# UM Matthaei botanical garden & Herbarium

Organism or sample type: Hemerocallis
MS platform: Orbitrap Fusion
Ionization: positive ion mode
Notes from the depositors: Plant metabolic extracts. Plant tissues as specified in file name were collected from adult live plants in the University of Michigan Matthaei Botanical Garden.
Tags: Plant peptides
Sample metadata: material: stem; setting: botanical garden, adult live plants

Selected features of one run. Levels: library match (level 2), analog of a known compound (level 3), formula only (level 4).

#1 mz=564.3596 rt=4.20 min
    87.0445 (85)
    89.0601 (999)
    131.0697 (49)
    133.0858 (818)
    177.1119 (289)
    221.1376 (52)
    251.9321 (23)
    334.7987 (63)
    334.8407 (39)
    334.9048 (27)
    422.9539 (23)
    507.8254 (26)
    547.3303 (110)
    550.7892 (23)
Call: Tentative: dodecaethylene glycol (C24H50O13, [M+NH4]+), C(COCCOCCOCCO)OCCOCCOCCOCCOCCOCCOCCOCCO, or a close isomer. Belongs to Organooxygen compounds.
Annotated peaks: 547.3303 = C24H51O13+ (NH3 lost); 221.1376 = C10H21O5+; 177.1119 = C8H17O4+; 133.0858 = C6H13O3+; 131.0697 = C6H11O3+; 89.0601 = C4H9O2+; 87.0445 = C4H7O2+

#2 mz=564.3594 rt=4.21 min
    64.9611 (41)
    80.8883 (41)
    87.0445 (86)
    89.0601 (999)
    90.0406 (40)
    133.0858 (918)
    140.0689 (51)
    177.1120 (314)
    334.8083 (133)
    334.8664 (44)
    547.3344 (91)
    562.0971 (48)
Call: [M+NH4]+ of C24H50O13: dodecaethylene glycol, OCCOCCOCCOCCOCCOCCOCCOCCOCCOCCOCCOCCO. Likely class: Organooxygen compounds.
Structure candidates for C24H50O13 [M+NH4]+, most likely first: dodecaethylene glycol, OCCOCCOCCOCCOCCOCCOCCOCCOCCOCCOCCOCCO 0.95; other 0.05
Annotated peaks: 547.3344 = C24H51O13+ (NH3 lost); 177.1120 = C8H17O4+; 133.0858 = C6H13O3+; 89.0601 = C4H9O2+; 87.0445 = C4H7O2+

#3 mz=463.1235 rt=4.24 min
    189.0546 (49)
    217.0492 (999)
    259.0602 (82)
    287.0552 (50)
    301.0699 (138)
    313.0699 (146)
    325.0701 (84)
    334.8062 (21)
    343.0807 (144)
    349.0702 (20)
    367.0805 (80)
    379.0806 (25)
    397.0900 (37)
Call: Ion formula C22H23O11+; adduct and structure open.
Annotated peaks: 367.0805 = C20H15O7+ (C2H8O4 lost); 343.0807 = C18H15O7+; 325.0701 = C18H13O6+; 313.0699 = C17H13O6+; 301.0699 = C16H13O6+; 287.0552 = C15H11O6+; 259.0602 = C14H11O5+; 217.0492 = C12H9O4+; 189.0546 = C11H9O3+

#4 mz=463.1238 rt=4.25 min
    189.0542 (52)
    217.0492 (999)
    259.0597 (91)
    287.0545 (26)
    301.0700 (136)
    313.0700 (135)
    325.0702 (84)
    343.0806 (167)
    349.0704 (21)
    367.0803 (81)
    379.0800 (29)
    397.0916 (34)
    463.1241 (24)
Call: Ion formula C22H23O11+; adduct and structure open.
Annotated peaks: 463.1241 = C22H23O11+ (precursor); 367.0803 = C20H15O7+ (C2H8O4 lost); 343.0806 = C18H15O7+; 325.0702 = C18H13O6+; 313.0700 = C17H13O6+; 301.0700 = C16H13O6+; 259.0597 = C14H11O5+; 217.0492 = C12H9O4+; 189.0542 = C11H9O3+

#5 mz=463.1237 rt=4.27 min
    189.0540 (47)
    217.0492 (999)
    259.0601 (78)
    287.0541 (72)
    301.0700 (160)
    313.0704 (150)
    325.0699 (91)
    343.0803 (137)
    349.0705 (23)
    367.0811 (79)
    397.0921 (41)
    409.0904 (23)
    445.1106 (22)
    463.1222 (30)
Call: Ion formula C22H23O11+; adduct and structure open.
Annotated peaks: 463.1222 = C22H23O11+ (precursor); 397.0921 = C21H17O8+ (CH6O3 lost); 367.0811 = C20H15O7+ (C2H8O4 lost); 343.0803 = C18H15O7+; 325.0699 = C18H13O6+; 313.0704 = C17H13O6+; 301.0700 = C16H13O6+; 287.0541 = C15H11O6+; 259.0601 = C14H11O5+; 217.0492 = C12H9O4+; 189.0540 = C11H9O3+

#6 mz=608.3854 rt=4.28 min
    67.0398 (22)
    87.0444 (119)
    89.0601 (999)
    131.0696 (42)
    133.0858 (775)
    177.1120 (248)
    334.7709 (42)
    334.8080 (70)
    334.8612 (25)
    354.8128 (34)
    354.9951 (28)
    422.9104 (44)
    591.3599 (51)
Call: [M+NH4]+ of C26H54O14: HO-PEG13-OH, OCCOCCOCCOCCOCCOCCOCCOCCOCCOCCOCCOCCOCCO. Likely class: Organooxygen compounds.
Structure candidates for C26H54O14 [M+NH4]+, most likely first: HO-PEG13-OH, OCCOCCOCCOCCOCCOCCOCCOCCOCCOCCOCCOCCOCCO 0.96; other 0.04
Annotated peaks: 591.3599 = C26H55O14+ (NH3 lost); 177.1120 = C8H17O4+; 133.0858 = C6H13O3+; 131.0696 = C6H11O3+; 89.0601 = C4H9O2+; 87.0444 = C4H7O2+

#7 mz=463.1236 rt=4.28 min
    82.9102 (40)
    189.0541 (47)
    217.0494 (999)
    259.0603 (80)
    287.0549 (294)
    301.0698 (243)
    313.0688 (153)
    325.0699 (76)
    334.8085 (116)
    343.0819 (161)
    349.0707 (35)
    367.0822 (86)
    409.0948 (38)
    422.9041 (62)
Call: Ion formula C22H23O11+; adduct and structure open.
Annotated peaks: 367.0822 = C20H15O7+ (C2H8O4 lost); 343.0819 = C18H15O7+; 325.0699 = C18H13O6+; 301.0698 = C16H13O6+; 287.0549 = C15H11O6+; 259.0603 = C14H11O5+; 217.0494 = C12H9O4+; 189.0541 = C11H9O3+

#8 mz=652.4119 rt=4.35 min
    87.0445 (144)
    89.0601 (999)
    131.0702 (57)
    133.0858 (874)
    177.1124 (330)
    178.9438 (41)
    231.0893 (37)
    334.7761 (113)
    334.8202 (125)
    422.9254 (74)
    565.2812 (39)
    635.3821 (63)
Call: Tentative: HO-PEG14-OH (C28H58O15, [M+NH4]+), OCCOCCOCCOCCOCCOCCOCCOCCOCCOCCOCCOCCOCCOCCO, or a close isomer.
Annotated peaks: 177.1124 = C8H17O4+; 133.0858 = C6H13O3+; 131.0702 = C6H11O3+; 89.0601 = C4H9O2+; 87.0445 = C4H7O2+

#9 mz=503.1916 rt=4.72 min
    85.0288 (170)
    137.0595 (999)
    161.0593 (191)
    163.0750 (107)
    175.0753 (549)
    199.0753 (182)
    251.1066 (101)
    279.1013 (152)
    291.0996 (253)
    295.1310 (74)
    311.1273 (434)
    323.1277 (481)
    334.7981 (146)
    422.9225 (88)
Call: Ion formula C26H31O10+; adduct and structure open.
Annotated peaks: 323.1277 = C20H19O4+; 311.1273 = C19H19O4+; 279.1013 = C18H15O3+; 251.1066 = C17H15O2+; 199.0753 = C13H11O2+; 175.0753 = C11H11O2+; 163.0750 = C10H11O2+; 161.0593 = C10H9O2+; 137.0595 = C8H9O2+; 85.0288 = C4H5O2+

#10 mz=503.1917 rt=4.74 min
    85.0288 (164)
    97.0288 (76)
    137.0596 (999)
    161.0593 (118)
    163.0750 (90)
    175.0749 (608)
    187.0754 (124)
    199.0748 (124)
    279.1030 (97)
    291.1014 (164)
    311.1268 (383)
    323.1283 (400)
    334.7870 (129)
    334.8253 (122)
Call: Ion formula C26H31O10+; adduct and structure open.
Annotated peaks: 323.1283 = C20H19O4+; 311.1268 = C19H19O4+; 291.1014 = C19H15O3+; 279.1030 = C18H15O3+; 199.0748 = C13H11O2+; 187.0754 = C12H11O2+; 175.0749 = C11H11O2+; 163.0750 = C10H11O2+; 161.0593 = C10H9O2+; 137.0596 = C8H9O2+; 97.0288 = C5H5O2+; 85.0288 = C4H5O2+

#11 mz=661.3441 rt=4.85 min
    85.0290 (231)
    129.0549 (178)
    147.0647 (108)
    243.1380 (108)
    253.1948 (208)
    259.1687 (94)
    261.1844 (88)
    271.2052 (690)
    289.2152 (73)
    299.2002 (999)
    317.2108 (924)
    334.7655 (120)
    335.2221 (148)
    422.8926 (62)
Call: Likely formula C32H52O14 ([M+H]+, ion C32H53O14+). Likely class: Prenol lipids.
Annotated peaks: 335.2221 = C20H31O4+; 317.2108 = C20H29O3+; 299.2002 = C20H27O2+; 289.2152 = C19H29O2+; 271.2052 = C19H27O+; 261.1844 = C17H25O2+; 259.1687 = C17H23O2+; 253.1948 = C19H25+; 243.1380 = C16H19O2+; 147.0647 = C6H11O4+; 129.0549 = C6H9O3+; 85.0290 = C4H5O2+

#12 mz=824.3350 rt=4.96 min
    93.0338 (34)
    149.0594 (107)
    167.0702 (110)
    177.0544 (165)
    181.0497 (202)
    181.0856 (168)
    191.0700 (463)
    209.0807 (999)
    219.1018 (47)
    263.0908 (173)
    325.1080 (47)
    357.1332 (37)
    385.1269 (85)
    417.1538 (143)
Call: Likely formula C39H50O18 ([M+NH4]+, ion C39H54NO18+). Likely class: Lignan glycosides.
Structure candidates for C39H50O18 [M+NH4]+, most likely first: COc1cc(C2OCC3C(c4cc(OC)c(OC(CO)C(O)c5cc(OC)c(OC6OC(CO)C(O)C(O)C6O)c(OC)c5)c(OC)c4)OCC23)cc(OC)c1O 0.09; COc1cc(C(O)C(CO)Oc2c(OC)cc(C3OCC4C(c5cc(OC)c(OC6OC(CO)C(O)C(O)C6O)c(OC)c5)OCC34)cc2OC)cc(OC)c1O 0.07; other 0.84
Annotated peaks: 417.1538 = C22H25O8+; 385.1269 = C21H21O7+; 325.1080 = C19H17O5+; 263.0908 = C14H15O5+; 219.1018 = C13H15O3+; 209.0807 = C11H13O4+; 191.0700 = C11H11O3+; 181.0856 = C10H13O3+; 181.0497 = C9H9O4+; 177.0544 = C10H9O3+; 167.0702 = C9H11O3+; 149.0594 = C9H9O2+

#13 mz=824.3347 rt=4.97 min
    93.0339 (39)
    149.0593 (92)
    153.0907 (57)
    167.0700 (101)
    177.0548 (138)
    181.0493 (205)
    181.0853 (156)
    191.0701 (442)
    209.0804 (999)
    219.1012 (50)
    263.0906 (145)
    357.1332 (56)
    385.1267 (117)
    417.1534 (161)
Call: Likely formula C39H50O18 ([M+NH4]+, ion C39H54NO18+). Likely class: Lignan glycosides.
Structure candidates for C39H50O18 [M+NH4]+, most likely first: COc1cc(C2OCC3C(c4cc(OC)c(OC(CO)C(O)c5cc(OC)c(OC6OC(CO)C(O)C(O)C6O)c(OC)c5)c(OC)c4)OCC23)cc(OC)c1O 0.09; COc1cc(C(O)C(CO)Oc2c(OC)cc(C3OCC4C(c5cc(OC)c(OC6OC(CO)C(O)C(O)C6O)c(OC)c5)OCC34)cc2OC)cc(OC)c1O 0.07; other 0.84
Annotated peaks: 417.1534 = C22H25O8+; 385.1267 = C21H21O7+; 357.1332 = C20H21O6+; 263.0906 = C14H15O5+; 219.1012 = C13H15O3+; 209.0804 = C11H13O4+; 191.0701 = C11H11O3+; 181.0853 = C10H13O3+; 181.0493 = C9H9O4+; 177.0548 = C10H9O3+; 167.0700 = C9H11O3+; 153.0907 = C9H13O2+; 149.0593 = C9H9O2+

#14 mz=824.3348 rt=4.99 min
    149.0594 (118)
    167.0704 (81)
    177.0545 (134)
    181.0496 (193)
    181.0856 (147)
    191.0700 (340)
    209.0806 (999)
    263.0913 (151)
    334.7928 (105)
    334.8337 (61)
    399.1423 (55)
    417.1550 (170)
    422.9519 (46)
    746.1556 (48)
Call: Likely formula C39H50O18 ([M+NH4]+, ion C39H54NO18+). Likely class: Lignan glycosides.
Structure candidates for C39H50O18 [M+NH4]+, most likely first: COc1cc(C2OCC3C(c4cc(OC)c(OC(CO)C(O)c5cc(OC)c(OC6OC(CO)C(O)C(O)C6O)c(OC)c5)c(OC)c4)OCC23)cc(OC)c1O 0.09; COc1cc(C(O)C(CO)Oc2c(OC)cc(C3OCC4C(c5cc(OC)c(OC6OC(CO)C(O)C(O)C6O)c(OC)c5)OCC34)cc2OC)cc(OC)c1O 0.07; other 0.84
Annotated peaks: 417.1550 = C22H25O8+; 399.1423 = C22H23O7+; 263.0913 = C14H15O5+; 209.0806 = C11H13O4+; 191.0700 = C11H11O3+; 181.0856 = C10H13O3+; 181.0496 = C9H9O4+; 177.0545 = C10H9O3+; 167.0704 = C9H11O3+; 149.0594 = C9H9O2+

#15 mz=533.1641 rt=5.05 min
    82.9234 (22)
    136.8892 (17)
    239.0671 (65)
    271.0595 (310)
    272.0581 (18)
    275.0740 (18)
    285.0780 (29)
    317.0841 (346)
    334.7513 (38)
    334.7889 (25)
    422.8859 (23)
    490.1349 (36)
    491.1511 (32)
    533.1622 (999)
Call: Likely formula C24H30O12 ([M+Na]+, ion C24H30NaO12+).
Structure candidates for C24H30O12 [M+Na]+, most likely first: CC(=O)c1c(C)cc2cccc(OC3OC(COC4OCC(O)C(O)C4O)C(O)C(O)C3O)c2c1O 0.19; other 0.81
Annotated peaks: 533.1622 = C24H30NaO12+ (precursor); 491.1511 = C22H28NaO11+ (C2H2O lost); 317.0841 = C11H18NaO9+; 275.0740 = C9H16NaO8+; 271.0595 = C15H11O5+; 239.0671 = C13H12NaO3+

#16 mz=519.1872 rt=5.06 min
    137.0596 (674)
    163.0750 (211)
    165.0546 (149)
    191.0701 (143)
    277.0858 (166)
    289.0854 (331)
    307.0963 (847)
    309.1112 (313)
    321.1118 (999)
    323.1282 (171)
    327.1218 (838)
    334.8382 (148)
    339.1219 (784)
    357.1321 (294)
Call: Ion formula C26H31O11+; adduct and structure open.
Annotated peaks: 357.1321 = C20H21O6+; 339.1219 = C20H19O5+; 327.1218 = C19H19O5+; 323.1282 = C20H19O4+; 321.1118 = C20H17O4+; 309.1112 = C19H17O4+; 307.0963 = C19H15O4+; 277.0858 = C18H13O3+; 191.0701 = C11H11O3+; 165.0546 = C9H9O3+; 163.0750 = C10H11O2+; 137.0596 = C8H9O2+

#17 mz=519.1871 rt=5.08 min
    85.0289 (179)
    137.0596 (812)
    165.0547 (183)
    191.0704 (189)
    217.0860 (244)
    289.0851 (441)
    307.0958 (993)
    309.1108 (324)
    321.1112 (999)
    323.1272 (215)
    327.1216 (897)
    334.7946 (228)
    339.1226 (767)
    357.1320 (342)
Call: Ion formula C26H31O11+; adduct and structure open.
Annotated peaks: 357.1320 = C20H21O6+; 339.1226 = C20H19O5+; 327.1216 = C19H19O5+; 323.1272 = C20H19O4+; 321.1112 = C20H17O4+; 307.0958 = C19H15O4+; 217.0860 = C13H13O3+; 191.0704 = C11H11O3+; 165.0547 = C9H9O3+; 137.0596 = C8H9O2+; 85.0289 = C4H5O2+

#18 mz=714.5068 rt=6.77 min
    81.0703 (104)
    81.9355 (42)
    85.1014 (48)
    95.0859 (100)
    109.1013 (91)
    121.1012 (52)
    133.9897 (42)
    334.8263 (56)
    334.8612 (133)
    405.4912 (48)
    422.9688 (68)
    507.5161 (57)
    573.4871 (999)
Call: Fragments are those of a phosphatidylethanolamine. Mass fits PE 34:3, C39H72NO8P, as [M+H]+.
Annotated peaks: 573.4871 = C37H65O4+; 507.5161 = C34H67O2+; 121.1012 = C9H13+; 109.1013 = C8H13+; 95.0859 = C7H11+; 85.1014 = C6H13+; 81.0703 = C6H9+

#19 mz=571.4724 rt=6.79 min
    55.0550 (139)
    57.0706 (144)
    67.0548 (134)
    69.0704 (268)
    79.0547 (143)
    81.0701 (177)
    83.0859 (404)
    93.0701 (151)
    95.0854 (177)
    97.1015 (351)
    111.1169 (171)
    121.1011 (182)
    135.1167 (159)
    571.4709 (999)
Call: Ion formula C37H63O4+; adduct and structure open. Likely class: Glycerolipids.
Annotated peaks: 571.4709 = C37H63O4+ (precursor); 135.1167 = C10H15+; 121.1011 = C9H13+; 111.1169 = C8H15+; 97.1015 = C7H13+; 95.0854 = C7H11+; 93.0701 = C7H9+; 83.0859 = C6H11+; 81.0701 = C6H9+; 79.0547 = C6H7+; 69.0704 = C5H9+; 67.0548 = C5H7+; 57.0706 = C4H9+; 55.0550 = C4H7+

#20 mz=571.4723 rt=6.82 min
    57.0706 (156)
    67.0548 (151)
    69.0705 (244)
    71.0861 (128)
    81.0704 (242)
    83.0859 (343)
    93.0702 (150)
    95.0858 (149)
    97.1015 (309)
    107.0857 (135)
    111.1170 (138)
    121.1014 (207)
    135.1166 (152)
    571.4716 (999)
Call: Ion formula C37H63O4+; adduct and structure open. Likely class: Glycerolipids.
Annotated peaks: 571.4716 = C37H63O4+ (precursor); 135.1166 = C10H15+; 121.1014 = C9H13+; 111.1170 = C8H15+; 107.0857 = C8H11+; 97.1015 = C7H13+; 95.0858 = C7H11+; 93.0702 = C7H9+; 83.0859 = C6H11+; 81.0704 = C6H9+; 71.0861 = C5H11+; 69.0705 = C5H9+; 67.0548 = C5H7+; 57.0706 = C4H9+

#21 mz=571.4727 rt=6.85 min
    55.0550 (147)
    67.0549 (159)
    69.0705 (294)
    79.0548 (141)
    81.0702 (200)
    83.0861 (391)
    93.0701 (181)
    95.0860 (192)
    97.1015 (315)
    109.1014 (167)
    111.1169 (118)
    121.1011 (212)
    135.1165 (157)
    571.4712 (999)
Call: Ion formula C37H63O4+; adduct and structure open. Likely class: Glycerolipids.
Annotated peaks: 571.4712 = C37H63O4+ (precursor); 135.1165 = C10H15+; 121.1011 = C9H13+; 111.1169 = C8H15+; 109.1014 = C8H13+; 97.1015 = C7H13+; 95.0860 = C7H11+; 93.0701 = C7H9+; 83.0861 = C6H11+; 81.0702 = C6H9+; 79.0548 = C6H7+; 69.0705 = C5H9+; 67.0549 = C5H7+; 55.0550 = C4H7+

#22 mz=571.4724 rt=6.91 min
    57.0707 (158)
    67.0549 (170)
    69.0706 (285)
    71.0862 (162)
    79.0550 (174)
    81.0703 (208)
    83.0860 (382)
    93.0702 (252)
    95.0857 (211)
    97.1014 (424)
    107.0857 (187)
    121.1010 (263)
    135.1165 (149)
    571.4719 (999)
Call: Ion formula C37H63O4+; adduct and structure open. Likely class: Glycerolipids.
Annotated peaks: 571.4719 = C37H63O4+ (precursor); 135.1165 = C10H15+; 121.1010 = C9H13+; 107.0857 = C8H11+; 97.1014 = C7H13+; 95.0857 = C7H11+; 93.0702 = C7H9+; 83.0860 = C6H11+; 81.0703 = C6H9+; 79.0550 = C6H7+; 71.0862 = C5H11+; 69.0706 = C5H9+; 67.0549 = C5H7+; 57.0707 = C4H9+

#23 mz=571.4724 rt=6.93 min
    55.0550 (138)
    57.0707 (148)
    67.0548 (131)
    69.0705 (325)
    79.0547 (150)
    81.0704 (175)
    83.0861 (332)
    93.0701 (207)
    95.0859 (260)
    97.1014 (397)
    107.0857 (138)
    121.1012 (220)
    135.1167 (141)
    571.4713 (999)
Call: Ion formula C37H63O4+; adduct and structure open. Likely class: Glycerolipids.
Annotated peaks: 571.4713 = C37H63O4+ (precursor); 135.1167 = C10H15+; 121.1012 = C9H13+; 107.0857 = C8H11+; 97.1014 = C7H13+; 95.0859 = C7H11+; 93.0701 = C7H9+; 83.0861 = C6H11+; 81.0704 = C6H9+; 79.0547 = C6H7+; 69.0705 = C5H9+; 67.0548 = C5H7+; 57.0707 = C4H9+; 55.0550 = C4H7+

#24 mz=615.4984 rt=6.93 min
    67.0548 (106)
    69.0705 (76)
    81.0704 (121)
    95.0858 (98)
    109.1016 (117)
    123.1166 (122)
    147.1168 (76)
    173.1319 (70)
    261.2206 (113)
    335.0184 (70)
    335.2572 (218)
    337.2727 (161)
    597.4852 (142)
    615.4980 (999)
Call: Likely formula C39H66O5 ([M+H]+, ion C39H67O5+). Likely class: Glycerolipids.
Annotated peaks: 615.4980 = C39H67O5+ (precursor); 597.4852 = C39H65O4+ (H2O lost); 337.2727 = C21H37O3+; 335.2572 = C21H35O3+; 261.2206 = C18H29O+; 173.1319 = C13H17+; 147.1168 = C11H15+; 123.1166 = C9H15+; 109.1016 = C8H13+; 95.0858 = C7H11+; 81.0704 = C6H9+; 69.0705 = C5H9+; 67.0548 = C5H7+

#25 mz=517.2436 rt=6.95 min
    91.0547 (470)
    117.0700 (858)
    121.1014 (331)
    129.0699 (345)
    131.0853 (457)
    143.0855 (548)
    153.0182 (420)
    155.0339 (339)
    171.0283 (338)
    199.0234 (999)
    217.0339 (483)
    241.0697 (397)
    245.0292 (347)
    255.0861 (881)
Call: Tentative composition C28H37O9+.
Annotated peaks: 255.0861 = C12H15O6+; 245.0292 = C9H9O8+; 241.0697 = C11H13O6+; 217.0339 = C8H9O7+; 199.0234 = C8H7O6+; 171.0283 = C7H7O5+; 155.0339 = C7H7O4+; 153.0182 = C7H5O4+; 143.0855 = C11H11+; 131.0853 = C10H11+; 129.0699 = C10H9+; 121.1014 = C9H13+; 117.0700 = C9H9+; 91.0547 = C7H7+

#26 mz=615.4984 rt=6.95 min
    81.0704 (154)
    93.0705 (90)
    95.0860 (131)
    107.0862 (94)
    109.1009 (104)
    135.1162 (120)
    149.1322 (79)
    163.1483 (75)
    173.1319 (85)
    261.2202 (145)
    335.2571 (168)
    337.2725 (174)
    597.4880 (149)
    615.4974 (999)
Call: Likely formula C39H66O5 ([M+H]+, ion C39H67O5+). Likely class: Glycerolipids.
Annotated peaks: 615.4974 = C39H67O5+ (precursor); 597.4880 = C39H65O4+ (H2O lost); 337.2725 = C21H37O3+; 335.2571 = C21H35O3+; 261.2202 = C18H29O+; 173.1319 = C13H17+; 163.1483 = C12H19+; 149.1322 = C11H17+; 135.1162 = C10H15+; 109.1009 = C8H13+; 107.0862 = C8H11+; 95.0860 = C7H11+; 93.0705 = C7H9+; 81.0704 = C6H9+

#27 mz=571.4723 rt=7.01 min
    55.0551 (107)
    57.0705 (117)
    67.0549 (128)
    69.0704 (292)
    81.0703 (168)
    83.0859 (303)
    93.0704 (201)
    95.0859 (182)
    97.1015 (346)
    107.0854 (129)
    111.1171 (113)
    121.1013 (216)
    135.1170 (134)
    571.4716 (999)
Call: Ion formula C37H63O4+; adduct and structure open. Likely class: Glycerolipids.
Annotated peaks: 571.4716 = C37H63O4+ (precursor); 135.1170 = C10H15+; 121.1013 = C9H13+; 111.1171 = C8H15+; 107.0854 = C8H11+; 97.1015 = C7H13+; 95.0859 = C7H11+; 93.0704 = C7H9+; 83.0859 = C6H11+; 81.0703 = C6H9+; 69.0704 = C5H9+; 67.0549 = C5H7+; 57.0705 = C4H9+; 55.0551 = C4H7+

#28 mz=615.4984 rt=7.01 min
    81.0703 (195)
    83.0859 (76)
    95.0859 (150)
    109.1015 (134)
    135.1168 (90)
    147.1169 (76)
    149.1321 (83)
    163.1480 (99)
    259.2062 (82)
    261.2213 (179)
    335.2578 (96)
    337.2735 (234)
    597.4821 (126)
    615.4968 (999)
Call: Likely formula C39H66O5 ([M+H]+, ion C39H67O5+). Likely class: Glycerolipids.
Annotated peaks: 615.4968 = C39H67O5+ (precursor); 337.2735 = C21H37O3+; 335.2578 = C21H35O3+; 261.2213 = C18H29O+; 259.2062 = C18H27O+; 163.1480 = C12H19+; 149.1321 = C11H17+; 147.1169 = C11H15+; 135.1168 = C10H15+; 109.1015 = C8H13+; 95.0859 = C7H11+; 83.0859 = C6H11+; 81.0703 = C6H9+

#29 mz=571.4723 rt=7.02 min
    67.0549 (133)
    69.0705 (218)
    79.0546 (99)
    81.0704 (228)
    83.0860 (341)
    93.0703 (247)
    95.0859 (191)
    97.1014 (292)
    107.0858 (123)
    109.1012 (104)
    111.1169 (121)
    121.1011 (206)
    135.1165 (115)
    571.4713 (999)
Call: Ion formula C37H63O4+; adduct and structure open. Likely class: Glycerolipids.
Annotated peaks: 571.4713 = C37H63O4+ (precursor); 135.1165 = C10H15+; 121.1011 = C9H13+; 111.1169 = C8H15+; 109.1012 = C8H13+; 107.0858 = C8H11+; 97.1014 = C7H13+; 95.0859 = C7H11+; 93.0703 = C7H9+; 83.0860 = C6H11+; 81.0704 = C6H9+; 79.0546 = C6H7+; 69.0705 = C5H9+; 67.0549 = C5H7+

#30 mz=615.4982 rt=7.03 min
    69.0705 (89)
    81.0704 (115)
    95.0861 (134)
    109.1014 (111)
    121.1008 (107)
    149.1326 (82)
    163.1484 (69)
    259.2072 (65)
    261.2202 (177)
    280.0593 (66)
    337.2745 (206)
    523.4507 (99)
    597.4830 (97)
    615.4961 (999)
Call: Likely formula C39H66O5 ([M+H]+, ion C39H67O5+). Likely class: Glycerolipids.
Annotated peaks: 615.4961 = C39H67O5+ (precursor); 523.4507 = C36H59O2+ (C3H8O3 lost); 337.2745 = C21H37O3+; 261.2202 = C18H29O+; 259.2072 = C18H27O+; 163.1484 = C12H19+; 149.1326 = C11H17+; 121.1008 = C9H13+; 109.1014 = C8H13+; 95.0861 = C7H11+; 81.0704 = C6H9+; 69.0705 = C5H9+
